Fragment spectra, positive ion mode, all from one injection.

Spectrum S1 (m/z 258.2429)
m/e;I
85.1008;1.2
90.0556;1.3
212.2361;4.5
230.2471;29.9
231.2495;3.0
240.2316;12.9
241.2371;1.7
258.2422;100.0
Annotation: C15H32NO2+; most likely C15H31NO2 as [M+H]+. No structure assigned. Estimated probability 0.95. Retention time: 280 s.
Peak formulas, by exact mass: 85.1008 = C6H13+ | 90.0556 = C3H8NO2+ | 230.2471 = C14H32NO+ loss of CO | 240.2316 = C15H30NO+ loss of H2O | 258.2422 = precursor

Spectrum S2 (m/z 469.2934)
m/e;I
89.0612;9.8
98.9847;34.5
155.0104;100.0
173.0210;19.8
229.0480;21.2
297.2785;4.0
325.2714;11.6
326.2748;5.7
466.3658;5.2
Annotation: [M+H]+ of LPG O-16:1, C22H45O8P. Estimated probability 0.90. Retention time: 269 s.
Peak formulas, by exact mass: 98.9847 = H4O4P+ | 155.0104 = C3H8O5P+ | 173.0210 = C3H10O6P+ | 229.0480 = C6H14O7P+ | 297.2785 = C19H37O2+

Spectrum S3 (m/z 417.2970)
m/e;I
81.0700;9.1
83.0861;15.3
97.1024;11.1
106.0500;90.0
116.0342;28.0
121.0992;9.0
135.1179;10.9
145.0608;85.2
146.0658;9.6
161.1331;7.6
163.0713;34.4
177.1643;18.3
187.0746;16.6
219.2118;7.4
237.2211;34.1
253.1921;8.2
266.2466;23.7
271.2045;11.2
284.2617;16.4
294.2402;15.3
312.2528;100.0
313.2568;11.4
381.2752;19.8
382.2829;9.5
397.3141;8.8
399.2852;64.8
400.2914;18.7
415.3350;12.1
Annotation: C21H41N2O6+; most likely C21H40N2O6 as [M+H]+. No structure assigned. Likely class: Carboxylic acids and derivatives. Estimated probability 0.96. Retention time: 265 s.
Peak formulas, by exact mass: 81.0700 = C6H9+ | 83.0861 = C6H11+ | 106.0500 = C3H8NO3+ | 116.0342 = C4H6NO3+ | 145.0608 = C5H9N2O3+ | 161.1331 = C12H17+ | 163.0713 = C5H11N2O4+ | 177.1643 = C13H21+ | 187.0746 = C12H11O2+ | 237.2211 = C16H29O+ | 312.2528 = C18H34NO3+ | 381.2752 = C21H37N2O4+ loss of 2 H2O | 399.2852 = C21H39N2O5+ loss of H2O
Candidates for C21H40N2O6 [M+H]+, with the chance of each: 0.15 CCCCCCCCCCCCCC(O)CC(=O)NCC(=O)NC(CO)C(=O)O (in silico) | 0.06 CC(C)CCCCCCCCCCC(O)CC(=O)NCC(=O)NC(CO)C(=O)O (in silico) | 0.79 other

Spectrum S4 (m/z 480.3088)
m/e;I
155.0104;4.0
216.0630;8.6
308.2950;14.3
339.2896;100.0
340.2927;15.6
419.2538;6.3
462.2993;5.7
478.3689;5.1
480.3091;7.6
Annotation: Fragments are those of a lysophosphatidylethanolamine. Mass fits LPE 18:1, C23H46NO7P, as [M+H]+. Double-bond position and branching are not determined. Retention time: 288 s.
Peak formulas, by exact mass: 155.0104 = C3H8O5P+ | 216.0630 = C5H15NO6P+ | 308.2950 = C20H38NO+ | 339.2896 = C21H39O3+ | 462.2993 = C23H45NO6P+ loss of H2O | 480.3091 = precursor

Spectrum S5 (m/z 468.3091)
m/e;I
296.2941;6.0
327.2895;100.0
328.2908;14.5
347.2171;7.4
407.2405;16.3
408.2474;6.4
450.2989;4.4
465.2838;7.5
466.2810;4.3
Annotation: Fragments are those of a lysophosphatidylethanolamine. Mass fits LPE 17:0, C22H46NO7P, as [M+H]+. Retention time: 294 s.
Peak formulas, by exact mass: 296.2941 = C19H38NO+ | 327.2895 = C20H39O3+ | 450.2989 = C22H45NO6P+ loss of H2O

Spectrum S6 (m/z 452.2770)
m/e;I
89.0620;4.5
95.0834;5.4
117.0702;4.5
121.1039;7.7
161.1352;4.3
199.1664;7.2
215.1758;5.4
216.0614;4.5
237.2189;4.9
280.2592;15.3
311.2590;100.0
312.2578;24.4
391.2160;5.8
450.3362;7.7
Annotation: Level 3: LPE 16:1 | C21H42NO7P | [M+H]+. Retention time: 257 s.
Peak formulas, by exact mass: 117.0702 = C9H9+ | 311.2590 = C19H35O3+

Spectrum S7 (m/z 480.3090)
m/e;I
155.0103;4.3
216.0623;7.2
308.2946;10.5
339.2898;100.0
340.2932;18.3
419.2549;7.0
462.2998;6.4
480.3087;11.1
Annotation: lysophosphatidylethanolamine; LPE 18:1; C23H46NO7P; [M+H]+. Retention time: 290 s.
Peak formulas, by exact mass: 155.0103 = C3H8O5P+ | 216.0623 = C5H15NO6P+ | 308.2946 = C20H38NO+ | 339.2898 = C21H39O3+ | 419.2549 = C21H40O6P+ loss of C2H7NO | 480.3087 = precursor

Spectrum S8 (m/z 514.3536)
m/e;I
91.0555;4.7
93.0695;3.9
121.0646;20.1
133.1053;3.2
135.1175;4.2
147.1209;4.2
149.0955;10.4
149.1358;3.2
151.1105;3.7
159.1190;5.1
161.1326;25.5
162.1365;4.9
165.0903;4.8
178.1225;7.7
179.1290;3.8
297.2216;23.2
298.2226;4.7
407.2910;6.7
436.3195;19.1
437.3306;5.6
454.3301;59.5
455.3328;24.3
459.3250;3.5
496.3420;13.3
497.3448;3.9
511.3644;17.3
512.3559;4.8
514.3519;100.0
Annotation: C31H48NO5+; most likely C31H47NO5 as [M+H]+. No structure assigned. Estimated probability 0.94. Retention time: 241 s.
Peak formulas, by exact mass: 93.0695 = C7H9+ | 121.0646 = C8H9O+ | 135.1175 = C10H15+ | 149.0955 = C10H13O+ | 161.1326 = C12H17+ | 165.0903 = C10H13O2+ | 178.1225 = C11H16NO+ | 297.2216 = C21H29O+ | 436.3195 = C29H42NO2+ loss of C2H6O3 | 454.3301 = C29H44NO3+ loss of C2H4O2 | 496.3420 = C31H46NO4+ loss of H2O | 514.3519 = precursor
Candidates for C31H47NO5 [M+H]+, with the chance of each: 0.09 CC(=O)NCC(C)CCC(=O)C(C)C1C(=O)CC2C3CC=C4CC(OC(C)=O)CCC4(C)C3CCC21C | 0.05 CC(=O)OC1CCC2(C)C(CCC3C2CCC2(C)C3CC(OC(C)=O)C2C(C)C2=NCC(C)CC2=O)C1 | 0.05 Diacetyl-23-keto-pseudodulciden B, CC(=O)OC1CCC2(C)C(CCC3C2CCC2(C)C3CC3OC4(C(=O)CC(C)CN4C(C)=O)C(C)C32)C1 | 0.81 other

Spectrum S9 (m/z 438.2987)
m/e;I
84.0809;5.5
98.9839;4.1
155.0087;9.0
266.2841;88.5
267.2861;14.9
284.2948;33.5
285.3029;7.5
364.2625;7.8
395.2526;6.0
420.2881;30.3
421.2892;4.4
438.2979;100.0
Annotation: [M+H]+ of C21H44NO6P. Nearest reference: LPE O-16:1; the fit is partial. Compound class: ether lysophosphatidylethanolamine. Retention time: 291 s.
Peak formulas, by exact mass: 84.0809 = C5H10N+ | 98.9839 = H4O4P+ | 266.2841 = C18H36N+ | 284.2948 = C18H38NO+ | 420.2881 = C21H43NO5P+ loss of H2O | 438.2979 = precursor

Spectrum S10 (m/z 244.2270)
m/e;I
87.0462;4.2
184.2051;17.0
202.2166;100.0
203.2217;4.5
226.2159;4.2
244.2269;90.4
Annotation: C14H30NO2+; most likely C14H29NO2 as [M+H]+. No structure assigned. Likely class: Carboxylic acids and derivatives. Estimated probability 0.98. Retention time: 242 s.
Peak formulas, by exact mass: 184.2051 = C12H26N+ loss of C2H4O2 | 202.2166 = C12H28NO+ loss of C2H2O | 226.2159 = C14H28NO+ loss of H2O | 244.2269 = precursor
Candidates for C14H29NO2 [M+H]+, with the chance of each: 0.21 CCCCCCCCCCN(CCO)C(C)=O (in silico) | 0.79 other

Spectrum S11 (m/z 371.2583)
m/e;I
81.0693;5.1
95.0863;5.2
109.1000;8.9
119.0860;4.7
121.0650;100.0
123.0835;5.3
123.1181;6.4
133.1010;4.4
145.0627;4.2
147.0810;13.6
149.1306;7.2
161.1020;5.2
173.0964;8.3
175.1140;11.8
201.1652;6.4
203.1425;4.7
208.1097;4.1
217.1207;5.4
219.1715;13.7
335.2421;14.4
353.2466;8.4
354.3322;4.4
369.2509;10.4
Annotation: Ion formula C24H35O3+; adduct and structure open. Estimated probability 0.99. Retention time: 268 s.
Peak formulas, by exact mass: 81.0693 = C6H9+ | 95.0863 = C7H11+ | 119.0860 = C9H11+ | 121.0650 = C8H9O+ | 133.1010 = C10H13+ | 147.0810 = C10H11O+ | 173.0964 = C12H13O+ | 203.1425 = C14H19O+ | 353.2466 = C24H33O2+ loss of H2O

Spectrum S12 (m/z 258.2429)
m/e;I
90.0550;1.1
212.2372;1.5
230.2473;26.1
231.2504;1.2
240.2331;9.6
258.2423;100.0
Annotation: C15H32NO2+; most likely C15H31NO2 as [M+H]+. No structure assigned. Estimated probability 0.95. Retention time: 279 s.
Peak formulas, by exact mass: 90.0550 = C3H8NO2+ | 212.2372 = C14H30N+ loss of CH2O2 | 230.2473 = C14H32NO+ loss of CO | 240.2331 = C15H30NO+ loss of H2O | 258.2423 = precursor

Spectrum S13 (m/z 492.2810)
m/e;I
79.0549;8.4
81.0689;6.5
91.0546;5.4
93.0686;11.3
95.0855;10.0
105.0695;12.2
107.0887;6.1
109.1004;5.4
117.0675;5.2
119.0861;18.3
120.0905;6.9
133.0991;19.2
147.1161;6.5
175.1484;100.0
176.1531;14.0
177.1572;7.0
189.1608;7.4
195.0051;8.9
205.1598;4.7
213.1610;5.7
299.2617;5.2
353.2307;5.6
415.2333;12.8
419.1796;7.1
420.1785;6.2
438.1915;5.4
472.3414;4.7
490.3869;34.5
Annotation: Ion formula C23H42NO10+; adduct and structure open. Estimated probability 0.91. Retention time: 242 s.
Peak formulas, by exact mass: 79.0549 = C6H7+ | 81.0689 = C6H9+ | 91.0546 = C7H7+ | 95.0855 = C7H11+ | 105.0695 = C8H9+ | 109.1004 = C8H13+ | 119.0861 = C9H11+ | 147.1161 = C11H15+ | 175.1484 = C13H19+ | 415.2333 = C21H35O8+ loss of C2H7NO2

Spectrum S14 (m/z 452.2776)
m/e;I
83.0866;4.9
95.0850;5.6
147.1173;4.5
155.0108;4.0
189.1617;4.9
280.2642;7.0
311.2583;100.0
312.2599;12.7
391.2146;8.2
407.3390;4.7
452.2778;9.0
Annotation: Level 3: LPE 16:1 | C21H42NO7P | [M+H]+. Retention time: 255 s.
Peak formulas, by exact mass: 95.0850 = C7H11+ | 147.1173 = C11H15+ | 155.0108 = C3H8O5P+ | 280.2642 = C18H34NO+ | 311.2583 = C19H35O3+ | 452.2778 = precursor

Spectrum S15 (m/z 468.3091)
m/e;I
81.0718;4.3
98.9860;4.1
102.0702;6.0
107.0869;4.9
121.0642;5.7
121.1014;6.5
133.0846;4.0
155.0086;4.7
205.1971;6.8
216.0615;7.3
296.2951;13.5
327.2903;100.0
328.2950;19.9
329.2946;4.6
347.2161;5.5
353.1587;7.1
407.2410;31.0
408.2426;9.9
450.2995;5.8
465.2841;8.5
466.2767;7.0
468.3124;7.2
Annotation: [M+H]+ of LPE 17:0, C22H46NO7P (rule-based lipid annotation). Retention time: 295 s.
Peak formulas, by exact mass: 121.0642 = C8H9O+ | 121.1014 = C9H13+ | 296.2951 = C19H38NO+ | 327.2903 = C20H39O3+ | 468.3124 = precursor

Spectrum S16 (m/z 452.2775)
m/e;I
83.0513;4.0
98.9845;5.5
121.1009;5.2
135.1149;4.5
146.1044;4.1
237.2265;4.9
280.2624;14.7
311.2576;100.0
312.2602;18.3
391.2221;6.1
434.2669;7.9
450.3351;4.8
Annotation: LPE 16:1, C21H42NO7P, [M+H]+; lysophosphatidylethanolamine by its class-specific fragments. Retention time: 256 s.
Peak formulas, by exact mass: 98.9845 = H4O4P+ | 121.1009 = C9H13+ | 280.2624 = C18H34NO+ | 311.2576 = C19H35O3+ | 434.2669 = C21H41NO6P+ loss of H2O

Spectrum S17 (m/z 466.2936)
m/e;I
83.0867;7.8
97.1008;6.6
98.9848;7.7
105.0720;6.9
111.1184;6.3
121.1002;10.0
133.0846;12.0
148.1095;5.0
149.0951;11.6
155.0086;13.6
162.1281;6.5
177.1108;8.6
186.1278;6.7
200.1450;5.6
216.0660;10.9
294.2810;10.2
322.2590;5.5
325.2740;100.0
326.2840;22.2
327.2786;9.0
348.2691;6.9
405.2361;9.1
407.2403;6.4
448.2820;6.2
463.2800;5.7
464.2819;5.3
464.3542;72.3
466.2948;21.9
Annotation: Fragments are those of a lysophosphatidylethanolamine. Mass fits LPE 17:1, C22H44NO7P, as [M+H]+. Retention time: 275 s.
Peak formulas, by exact mass: 97.1008 = C7H13+ | 98.9848 = H4O4P+ | 121.1002 = C9H13+ | 149.0951 = C10H13O+ | 162.1281 = C11H16N+ | 186.1278 = C13H16N+ | 325.2740 = C20H37O3+ | 448.2820 = C22H43NO6P+ loss of H2O | 466.2948 = precursor

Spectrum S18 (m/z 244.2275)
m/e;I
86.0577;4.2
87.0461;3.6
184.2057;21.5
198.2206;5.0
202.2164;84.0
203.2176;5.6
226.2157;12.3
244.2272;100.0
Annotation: C14H30NO2+; most likely C14H29NO2 as [M+H]+. No structure assigned. Likely class: Carboxylic acids and derivatives. Estimated probability 0.96. Retention time: 243 s.
Peak formulas, by exact mass: 184.2057 = C12H26N+ loss of C2H4O2 | 198.2206 = C13H28N+ loss of CH2O2 | 202.2164 = C12H28NO+ loss of C2H2O | 226.2157 = C14H28NO+ loss of H2O | 244.2272 = precursor
Candidates for C14H29NO2 [M+H]+, with the chance of each: 0.21 CCCCCCCCCCN(CCO)C(C)=O (in silico) | 0.79 other

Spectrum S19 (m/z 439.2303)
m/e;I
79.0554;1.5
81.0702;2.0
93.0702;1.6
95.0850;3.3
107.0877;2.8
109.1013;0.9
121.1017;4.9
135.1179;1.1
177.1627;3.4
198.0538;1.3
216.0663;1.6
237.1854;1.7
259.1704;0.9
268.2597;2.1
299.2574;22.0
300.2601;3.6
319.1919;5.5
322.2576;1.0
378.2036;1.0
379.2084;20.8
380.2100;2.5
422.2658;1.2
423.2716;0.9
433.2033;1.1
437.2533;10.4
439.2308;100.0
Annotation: C21H36NaO8+; most likely C21H36O8 as [M+Na]+. No structure assigned. Estimated probability 0.98. Retention time: 260 s.
Peak formulas, by exact mass: 81.0702 = C6H9+ | 93.0702 = C7H9+ | 95.0850 = C7H11+ | 109.1013 = C8H13+ | 121.1017 = C9H13+ | 237.1854 = C15H25O2+ | 299.2574 = C18H35O3+ | 379.2084 = C19H32NaO6+ loss of C2H4O2 | 439.2308 = precursor

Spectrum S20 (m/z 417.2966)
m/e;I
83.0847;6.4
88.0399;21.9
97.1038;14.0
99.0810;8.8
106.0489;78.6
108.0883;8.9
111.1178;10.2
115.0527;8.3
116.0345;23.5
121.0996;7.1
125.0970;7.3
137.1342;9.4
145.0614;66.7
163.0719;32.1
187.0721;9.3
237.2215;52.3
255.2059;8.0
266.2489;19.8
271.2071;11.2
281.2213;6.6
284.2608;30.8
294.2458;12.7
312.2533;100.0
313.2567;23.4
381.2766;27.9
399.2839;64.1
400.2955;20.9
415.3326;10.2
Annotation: C21H41N2O6+; most likely C21H40N2O6 as [M+H]+. No structure assigned. Likely class: Carboxylic acids and derivatives. Estimated probability 0.95. Retention time: 267 s.
Peak formulas, by exact mass: 83.0847 = C6H11+ | 88.0399 = C3H6NO2+ | 99.0810 = C6H11O+ | 106.0489 = C3H8NO3+ | 111.1178 = C8H15+ | 116.0345 = C4H6NO3+ | 125.0970 = C8H13O+ | 145.0614 = C5H9N2O3+ | 163.0719 = C5H11N2O4+ | 187.0721 = C7H11N2O4+ | 237.2215 = C16H29O+ | 255.2059 = C14H27N2O2+ | 281.2213 = C16H29N2O2+ | 312.2533 = C18H34NO3+ | 399.2839 = C21H39N2O5+ loss of H2O
Candidates for C21H40N2O6 [M+H]+, with the chance of each: 0.20 CCCCCCCCCCCCCC(O)CC(=O)NCC(=O)NC(CO)C(=O)O (in silico) | 0.04 CC(C)CCCCCCCCCCC(O)CC(=O)NCC(=O)NC(CO)C(=O)O (in silico) | 0.76 other

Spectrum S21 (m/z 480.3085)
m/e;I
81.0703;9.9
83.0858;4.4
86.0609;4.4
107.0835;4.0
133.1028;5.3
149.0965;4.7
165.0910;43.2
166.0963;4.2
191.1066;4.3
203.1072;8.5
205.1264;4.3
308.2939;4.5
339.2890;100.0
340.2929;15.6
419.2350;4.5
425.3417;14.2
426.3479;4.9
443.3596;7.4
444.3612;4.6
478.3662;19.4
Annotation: LPE 18:1, C23H46NO7P, [M+H]+; lysophosphatidylethanolamine by its class-specific fragments. Retention time: 285 s.
Peak formulas, by exact mass: 81.0703 = C6H9+ | 83.0858 = C6H11+ | 86.0609 = C4H8NO+ | 149.0965 = C10H13O+ | 165.0910 = C10H13O2+ | 191.1066 = C12H15O2+ | 203.1072 = C13H15O2+ | 308.2939 = C20H38NO+ | 339.2890 = C21H39O3+

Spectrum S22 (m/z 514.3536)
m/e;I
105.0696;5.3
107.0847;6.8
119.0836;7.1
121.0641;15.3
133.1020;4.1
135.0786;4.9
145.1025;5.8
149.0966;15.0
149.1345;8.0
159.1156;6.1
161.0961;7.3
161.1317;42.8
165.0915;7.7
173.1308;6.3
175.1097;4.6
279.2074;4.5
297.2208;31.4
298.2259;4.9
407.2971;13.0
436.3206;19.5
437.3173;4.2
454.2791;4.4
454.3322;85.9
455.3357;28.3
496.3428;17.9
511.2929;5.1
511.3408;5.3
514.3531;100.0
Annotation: C31H48NO5+; most likely C31H47NO5 as [M+H]+. No structure assigned. Estimated probability 0.95. Retention time: 242 s.
Peak formulas, by exact mass: 105.0696 = C8H9+ | 107.0847 = C8H11+ | 121.0641 = C8H9O+ | 133.1020 = C10H13+ | 149.0966 = C10H13O+ | 161.0961 = C11H13O+ | 161.1317 = C12H17+ | 165.0915 = C10H13O2+ | 297.2208 = C21H29O+ | 436.3206 = C29H42NO2+ loss of C2H6O3 | 454.3322 = C29H44NO3+ loss of C2H4O2 | 496.3428 = C31H46NO4+ loss of H2O | 514.3531 = precursor
Candidates for C31H47NO5 [M+H]+, with the chance of each: 0.09 CC(=O)NCC(C)CCC(=O)C(C)C1C(=O)CC2C3CC=C4CC(OC(C)=O)CCC4(C)C3CCC21C | 0.05 CC(=O)OC1CCC2(C)C(CCC3C2CCC2(C)C3CC(OC(C)=O)C2C(C)C2=NCC(C)CC2=O)C1 | 0.05 Diacetyl-23-keto-pseudodulciden B, CC(=O)OC1CCC2(C)C(CCC3C2CCC2(C)C3CC3OC4(C(=O)CC(C)CN4C(C)=O)C(C)C32)C1 | 0.81 other

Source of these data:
Sample origin: Homo sapiens
Acquired on: maXis
Study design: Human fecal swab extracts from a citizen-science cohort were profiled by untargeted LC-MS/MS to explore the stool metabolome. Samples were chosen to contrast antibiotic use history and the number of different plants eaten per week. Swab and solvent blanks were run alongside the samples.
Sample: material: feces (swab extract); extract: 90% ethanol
Title: AMG 500 09202016
